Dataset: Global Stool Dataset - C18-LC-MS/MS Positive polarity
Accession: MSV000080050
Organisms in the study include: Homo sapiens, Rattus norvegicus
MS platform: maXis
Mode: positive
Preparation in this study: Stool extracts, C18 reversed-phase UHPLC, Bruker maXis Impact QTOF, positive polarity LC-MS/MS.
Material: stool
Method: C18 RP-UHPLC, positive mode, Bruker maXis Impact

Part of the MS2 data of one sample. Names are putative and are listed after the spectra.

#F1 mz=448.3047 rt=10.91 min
107.0489 ; intensité 5 "C7H7O+"
132.0440 ; intensité 16 "C8H6NO+"
134.0591 ; intensité 16 "C8H8NO+"
142.0848 ; intensité 6
144.0558 ; intensité 8
152.0657 ; intensité 14
153.0397 ; intensité 12
160.0395 ; intensité 29 "C9H6NO2+"
165.0877 ; intensité 7
178.0488 ; intensité 60 "C9H8NO3+"
179.0577 ; intensité 12 "C9H9NO3+•"
190.0980 ; intensité 6
196.0599 ; intensité 100 "C9H10NO4+"
197.0612 ; intensité 22
220.0599 ; intensité 8 "C11H10NO4+"
235.2735 ; intensité 6
238.0662 ; intensité 7
287.0424 ; intensité 6
294.9563 ; intensité 7
330.2399 ; intensité 16 "C21H32NO2+ loss of C5H10O3"
348.2532 ; intensité 15 "C21H34NO3+ loss of C5H8O2"
348.2965 ; intensité 6
349.2571 ; intensité 7
350.2803 ; intensité 6
430.1550 ; intensité 5
430.2967 ; intensité 7
445.2333 ; intensité 6
448.3043 ; intensité 46 "C26H42NO5+ (precursor)"
#F2 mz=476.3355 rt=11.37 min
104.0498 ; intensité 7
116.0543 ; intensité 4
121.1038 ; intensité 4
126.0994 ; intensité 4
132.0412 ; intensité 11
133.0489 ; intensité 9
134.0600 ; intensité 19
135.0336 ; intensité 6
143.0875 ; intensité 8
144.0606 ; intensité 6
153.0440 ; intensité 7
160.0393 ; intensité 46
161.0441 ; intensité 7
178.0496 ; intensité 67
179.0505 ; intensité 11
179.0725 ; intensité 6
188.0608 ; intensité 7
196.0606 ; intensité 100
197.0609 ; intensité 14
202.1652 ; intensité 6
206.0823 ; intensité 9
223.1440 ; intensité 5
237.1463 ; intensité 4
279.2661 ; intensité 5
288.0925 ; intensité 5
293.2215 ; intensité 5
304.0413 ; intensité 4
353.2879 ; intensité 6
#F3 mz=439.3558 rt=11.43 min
105.0686 ; intensité 10 "C8H9+"
107.0855 ; intensité 14 "C8H11+"
109.1016 ; intensité 15 "C8H13+"
119.0846 ; intensité 9 "C9H11+"
120.0880 ; intensité 14
121.1005 ; intensité 17 "C9H13+"
133.1005 ; intensité 18 "C10H13+"
135.1173 ; intensité 20 "C10H15+"
137.1310 ; intensité 17
147.1163 ; intensité 12 "C11H15+"
149.1321 ; intensité 30 "C11H17+"
153.0892 ; intensité 9
159.1185 ; intensité 10
161.1317 ; intensité 8 "C12H17+"
163.1446 ; intensité 10
175.1477 ; intensité 12 "C13H19+"
177.1644 ; intensité 10
187.1461 ; intensité 11
189.1630 ; intensité 51 "C14H21+"
191.1798 ; intensité 42 "C14H23+"
192.1806 ; intensité 11
201.1633 ; intensité 18 "C15H21+"
203.1788 ; intensité 100 "C15H23+"
204.1831 ; intensité 9
205.1930 ; intensité 18
215.1772 ; intensité 15
217.1924 ; intensité 16
249.1833 ; intensité 10 "C16H25O2+ loss of C14H22"
#F4 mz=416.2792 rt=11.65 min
107.0877 ; intensité 9
108.0452 ; intensité 15
109.0990 ; intensité 11
119.0837 ; intensité 9
133.1033 ; intensité 15
134.0239 ; intensité 19 "C7H4NO2+"
136.0386 ; intensité 100 "C7H6NO2+"
147.1198 ; intensité 13
149.0962 ; intensité 8 "C10H13O+"
152.0343 ; intensité 33 "C7H6NO3+"
154.0486 ; intensité 29 "C7H8NO3+"
175.1481 ; intensité 13 "C13H19+"
176.0729 ; intensité 8
180.0270 ; intensité 16
204.0663 ; intensité 9
208.0614 ; intensité 13
218.0796 ; intensité 23 "C12H12NO3+ loss of C13H26O"
222.0770 ; intensité 11
232.0954 ; intensité 27 "C13H14NO3+ loss of C12H24O"
237.0943 ; intensité 8
245.2301 ; intensité 10
246.1102 ; intensité 22
250.1073 ; intensité 13 "C13H16NO4+ loss of C12H22"
264.1209 ; intensité 15 "C14H18NO4+ loss of C11H20"
278.1367 ; intensité 10 "C15H20NO4+ loss of C10H18"
292.1527 ; intensité 20 "C16H22NO4+ loss of C9H16"
318.1656 ; intensité 8
416.2815 ; intensité 15 "C25H38NO4+ (precursor)"
#F5 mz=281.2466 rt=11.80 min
91.0538 ; intensité 30 "C7H7+ loss of C11H26O2"
93.0687 ; intensité 25 "C7H9+ loss of C11H24O2"
95.0856 ; intensité 76 "C7H11+ loss of C11H22O2"
97.0633 ; intensité 26
97.1042 ; intensité 24
105.0694 ; intensité 61 "C8H9+ loss of C10H24O2"
107.0853 ; intensité 92 "C8H11+ loss of C10H22O2"
109.1008 ; intensité 72 "C8H13+ loss of C10H20O2"
119.0849 ; intensité 100 "C9H11+ loss of C9H22O2"
121.1013 ; intensité 48 "C9H13+ loss of C9H20O2"
123.1176 ; intensité 37
133.1004 ; intensité 97 "C10H13+ loss of C8H20O2"
135.1159 ; intensité 67 "C10H15+ loss of C8H18O2"
137.0965 ; intensité 35 "C9H13O+ loss of C9H20O"
137.1324 ; intensité 31 "C10H17+ loss of C8H16O2"
147.1161 ; intensité 99 "C11H15+ loss of C7H18O2"
148.1175 ; intensité 24
149.0234 ; intensité 49
149.1305 ; intensité 58
151.1113 ; intensité 36 "C10H15O+ loss of C8H18O"
161.1326 ; intensité 85
163.1472 ; intensité 40 "C12H19+ loss of C6H14O2"
175.1486 ; intensité 75
179.1421 ; intensité 30 "C12H19O+ loss of C6H14O"
179.1783 ; intensité 28 "C13H23+ loss of C5H10O2"
189.1622 ; intensité 27
245.2261 ; intensité 59 "C18H29+ loss of 2 H2O"
263.2382 ; intensité 30
#F6 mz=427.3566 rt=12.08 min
95.0854 ; intensité 7 "C7H11+"
105.0688 ; intensité 8 "C8H9+"
121.0999 ; intensité 8 "C9H13+"
123.1155 ; intensité 9 "C9H15+"
135.0778 ; intensité 9
135.1169 ; intensité 7 "C10H15+"
137.0961 ; intensité 9 "C9H13O+"
149.0957 ; intensité 8 "C10H13O+"
149.1297 ; intensité 6
159.1167 ; intensité 12 "C12H15+"
163.1113 ; intensité 17 "C11H15O+"
165.0907 ; intensité 100 "C10H13O2+"
166.0953 ; intensité 16
175.1106 ; intensité 9 "C12H15O+"
177.0877 ; intensité 18
177.1267 ; intensité 7 "C12H17O+"
187.1108 ; intensité 6 "C13H15O+"
189.0920 ; intensité 7
191.1085 ; intensité 18
201.1269 ; intensité 9 "C14H17O+"
203.1051 ; intensité 11 "C13H15O2+"
203.1429 ; intensité 9 "C14H19O+"
203.1763 ; intensité 6
205.1218 ; intensité 17 "C13H17O2+"
219.1376 ; intensité 12 "C14H19O2+"
233.1528 ; intensité 6 "C15H21O2+ loss of C14H26"
301.2464 ; intensité 6
427.3574 ; intensité 7 "C29H47O2+ (precursor)"
#F7 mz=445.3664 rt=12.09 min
107.0850 ; intensité 9 "C8H11+"
109.0997 ; intensité 15
111.1175 ; intensité 7
135.1143 ; intensité 6
137.0929 ; intensité 18
149.0930 ; intensité 17
151.0734 ; intensité 6
163.1105 ; intensité 11 "C11H15O+"
163.1484 ; intensité 7 "C12H19+"
165.0909 ; intensité 100 "C10H13O2+"
166.0931 ; intensité 18
171.1145 ; intensité 7
173.0941 ; intensité 8
173.1372 ; intensité 7
175.1111 ; intensité 8 "C12H15O+"
175.1435 ; intensité 6
187.1096 ; intensité 8
191.1057 ; intensité 16 "C12H15O2+"
199.1075 ; intensité 7
203.1029 ; intensité 10
205.1216 ; intensité 17 "C13H17O2+"
219.1379 ; intensité 9 "C14H19O2+"
233.1548 ; intensité 7
277.2496 ; intensité 7
279.1165 ; intensité 9
301.0952 ; intensité 7
427.3567 ; intensité 7 "C29H47O2+ loss of H2O"
443.3335 ; intensité 6
#F8 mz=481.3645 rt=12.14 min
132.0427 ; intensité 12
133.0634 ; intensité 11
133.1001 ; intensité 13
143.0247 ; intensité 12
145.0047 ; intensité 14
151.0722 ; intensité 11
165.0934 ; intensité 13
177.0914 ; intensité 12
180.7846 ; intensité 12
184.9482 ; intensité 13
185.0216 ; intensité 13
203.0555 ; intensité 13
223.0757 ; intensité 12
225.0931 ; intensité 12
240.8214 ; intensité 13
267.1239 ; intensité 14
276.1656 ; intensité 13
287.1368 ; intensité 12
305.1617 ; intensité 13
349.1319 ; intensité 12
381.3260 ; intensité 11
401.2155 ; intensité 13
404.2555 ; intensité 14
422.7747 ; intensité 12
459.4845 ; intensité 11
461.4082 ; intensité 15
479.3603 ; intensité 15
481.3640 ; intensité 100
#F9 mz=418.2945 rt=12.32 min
95.0865 ; intensité 9
108.0437 ; intensité 17 "C6H6NO+"
110.0587 ; intensité 10 "C6H8NO+"
121.1002 ; intensité 11 "C9H13+"
134.0223 ; intensité 11 "C7H4NO2+"
135.1160 ; intensité 13 "C10H15+"
136.0390 ; intensité 100 "C7H6NO2+"
138.0548 ; intensité 12 "C7H8NO2+"
152.0336 ; intensité 32 "C7H6NO3+"
154.0492 ; intensité 44 "C7H8NO3+"
164.0321 ; intensité 9
177.0909 ; intensité 13 "C11H13O2+"
180.0309 ; intensité 29
204.0656 ; intensité 23 "C11H10NO3+"
208.0616 ; intensité 11
218.0801 ; intensité 21 "C12H12NO3+"
232.0954 ; intensité 16 "C13H14NO3+ loss of C12H26O"
234.1155 ; intensité 9
236.0920 ; intensité 16 "C12H14NO4+ loss of C13H26"
260.1284 ; intensité 19 "C15H18NO3+ loss of C10H22O"
278.1360 ; intensité 12
288.1564 ; intensité 23
292.1524 ; intensité 10 "C16H22NO4+ loss of C9H18"
302.1714 ; intensité 11
400.2836 ; intensité 27 "C25H38NO3+ loss of H2O"
400.3297 ; intensité 18
401.2859 ; intensité 11
418.2943 ; intensité 43 "C25H40NO4+ (precursor)"
#F10 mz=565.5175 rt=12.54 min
93.0709 ; intensité 9
97.0661 ; intensité 9
107.0853 ; intensité 12 "C8H11+"
109.1017 ; intensité 21 "C8H13+"
121.1025 ; intensité 14
125.0959 ; intensité 11 "C8H13O+"
135.1171 ; intensité 29 "C10H15+"
136.1195 ; intensité 9
137.1294 ; intensité 18
139.1111 ; intensité 20 "C9H15O+"
143.1049 ; intensité 8
149.1319 ; intensité 36 "C11H17+"
153.1261 ; intensité 21 "C10H17O+"
157.1219 ; intensité 10 "C9H17O2+"
163.1480 ; intensité 13 "C12H19+"
165.1624 ; intensité 9 "C12H21+"
167.1403 ; intensité 15
177.1620 ; intensité 11
181.1566 ; intensité 12
191.1787 ; intensité 14 "C14H23+"
195.1736 ; intensité 18 "C13H23O+"
205.1973 ; intensité 10
247.2408 ; intensité 58 "C18H31+"
248.2434 ; intensité 12
265.2516 ; intensité 100 "C18H33O+"
266.2564 ; intensité 25
283.2621 ; intensité 11 "C18H35O2+"
529.4938 ; intensité 13 "C36H65O2+ loss of 2 H2O"
#F11 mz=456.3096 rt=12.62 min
104.0479 ; intensité 13
116.0484 ; intensité 7 "C8H6N+"
132.0439 ; intensité 32 "C8H6NO+"
133.0475 ; intensité 7
134.0590 ; intensité 12 "C8H8NO+"
135.0324 ; intensité 5
136.0379 ; intensité 6 "C7H6NO2+"
144.0548 ; intensité 5
153.0423 ; intensité 7
154.0466 ; intensité 5
160.0388 ; intensité 100 "C9H6NO2+"
161.0427 ; intensité 7
176.0700 ; intensité 13 "C10H10NO2+"
178.0502 ; intensité 36 "C9H8NO3+"
#F12 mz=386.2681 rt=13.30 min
95.0882 ; intensité 6
97.0625 ; intensité 6
107.0872 ; intensité 7
145.9828 ; intensité 6
146.9498 ; intensité 6
157.1023 ; intensité 7
158.0579 ; intensité 11
174.1293 ; intensité 9
186.0543 ; intensité 35 "C11H8NO2+"
187.0583 ; intensité 9
189.1292 ; intensité 6
203.0130 ; intensité 6
204.0651 ; intensité 6 "C11H10NO3+ loss of C13H26"
238.2219 ; intensité 7
263.1816 ; intensité 6
287.1402 ; intensité 6
303.3000 ; intensité 6
320.2596 ; intensité 6
329.1366 ; intensité 6
330.8301 ; intensité 6
331.0471 ; intensité 7
340.8069 ; intensité 7
366.3534 ; intensité 6
368.2570 ; intensité 100 "C24H34NO2+ loss of H2O"
369.2644 ; intensité 35 "C24H35NO2+•"
370.2620 ; intensité 9
384.3305 ; intensité 9
386.2697 ; intensité 46 "C24H36NO3+ (precursor)"
#F13 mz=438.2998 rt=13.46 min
172.0754 ; intensité 10 "C11H10NO+"
186.0542 ; intensité 22 "C11H8NO2+"
198.0540 ; intensité 34 "C12H8NO2+"
199.0562 ; intensité 4
200.0700 ; intensité 24 "C12H10NO2+"
212.0699 ; intensité 4 "C13H10NO2+"
216.0652 ; intensité 22 "C12H10NO3+"
217.0695 ; intensité 5
240.0994 ; intensité 5
420.2891 ; intensité 100 "C28H38NO2+ loss of H2O"
421.2924 ; intensité 33
422.2960 ; intensité 5
438.2995 ; intensité 59 "C28H40NO3+ (precursor)"
#F14 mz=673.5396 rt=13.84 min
135.1155 ; intensité 6 "C10H15+"
145.0992 ; intensité 8
147.1174 ; intensité 7
149.1311 ; intensité 6 "C11H17+"
153.1266 ; intensité 5 "C10H17O+"
177.1620 ; intensité 7
189.1596 ; intensité 5
201.1656 ; intensité 5
213.1640 ; intensité 5 "C16H21+"
227.1416 ; intensité 13 "C16H19O+"
235.1671 ; intensité 5
245.1528 ; intensité 16 "C16H21O2+"
246.1556 ; intensité 8
247.2381 ; intensité 6
263.2380 ; intensité 6
273.1889 ; intensité 5
309.2567 ; intensité 50 "C23H33+"
310.2602 ; intensité 10
319.2395 ; intensité 5 "C24H31+"
337.2523 ; intensité 30 "C24H33O+"
338.2537 ; intensité 7
339.2704 ; intensité 6
355.2627 ; intensité 100 "C24H35O2+"
356.2652 ; intensité 25
357.2764 ; intensité 21 "C24H37O2+"
358.2782 ; intensité 11
359.2981 ; intensité 5
373.2707 ; intensité 9 "C24H37O3+"
#F15 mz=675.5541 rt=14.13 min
135.1173 ; intensité 7 "C10H15+"
147.1173 ; intensité 5 "C11H15+"
149.1311 ; intensité 8 "C11H17+"
161.1331 ; intensité 5
189.1645 ; intensité 4
193.1217 ; intensité 5 "C12H17O2+"
201.1624 ; intensité 5 "C15H21+"
207.1378 ; intensité 6 "C13H19O2+"
215.1797 ; intensité 9 "C16H23+"
221.1537 ; intensité 5 "C14H21O2+"
243.2096 ; intensité 5 "C18H27+"
247.1702 ; intensité 9
247.2425 ; intensité 5 "C18H31+"
261.1837 ; intensité 8 "C17H25O2+"
265.2511 ; intensité 7 "C18H33O+"
275.2007 ; intensité 6 "C18H27O2+"
283.2621 ; intensité 12 "C18H35O2+"
311.2725 ; intensité 6 "C23H35+"
321.2567 ; intensité 7 "C24H33+"
339.2674 ; intensité 14 "C24H35O+"
357.2786 ; intensité 100 "C24H37O2+"
358.2815 ; intensité 27
359.2872 ; intensité 5

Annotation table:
F1 (448.3047): Ion formula C26H42NO5+; adduct and structure open.
F2 (476.3355): Unassigned.
F3 (439.3558): Ion formula C30H47O2+; adduct and structure open.
F4 (416.2792): Likely formula C25H37NO4 ([M+H]+, ion C25H38NO4+). Likely class: Benzene and substituted derivatives.
F5 (281.2466): Ion formula C18H33O2+; adduct and structure open.
F6 (427.3566): Ion formula C29H47O2+; adduct and structure open. Likely class: Prenol lipids.
F7 (445.3664): Ion formula C29H49O3+; adduct and structure open. Likely class: Prenol lipids.
F8 (481.3645): Unassigned.
F9 (418.2945): Ion formula C25H40NO4+; adduct and structure open. Likely class: Benzene and substituted derivatives.
F10 (565.5175): Ion formula C36H69O4+; adduct and structure open. Likely class: Fatty Acyls.
F11 (456.3096): Ion formula C28H42NO4+; adduct and structure open.
F12 (386.2681): Ion formula C24H36NO3+; adduct and structure open.
F13 (438.2998): Ion formula C28H40NO3+; adduct and structure open.
F14 (673.5396): Likely formula C42H72O6 ([M+H]+, ion C42H73O6+).
Ranked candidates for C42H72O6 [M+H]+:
CCCCCCC(O)CCCCCCCCCCC(=O)OC1CCC2(C)C(CCC3C2CC(=O)C2(C)C(C(C)CCC(=O)O)CCC32)C1 (in silico), p=0.09
CCCCCCCCC=CCCCCCCCC(=O)OC1CCC2(C)C(C1)CC(O)C1C2CC(O)C2(C)C(C(C)CCC(=O)O)CCC12, p=0.07
something else, p=0.84
F15 (675.5541): Ion formula C42H75O6+; adduct and structure open. Likely class: Steroids and steroid derivatives.
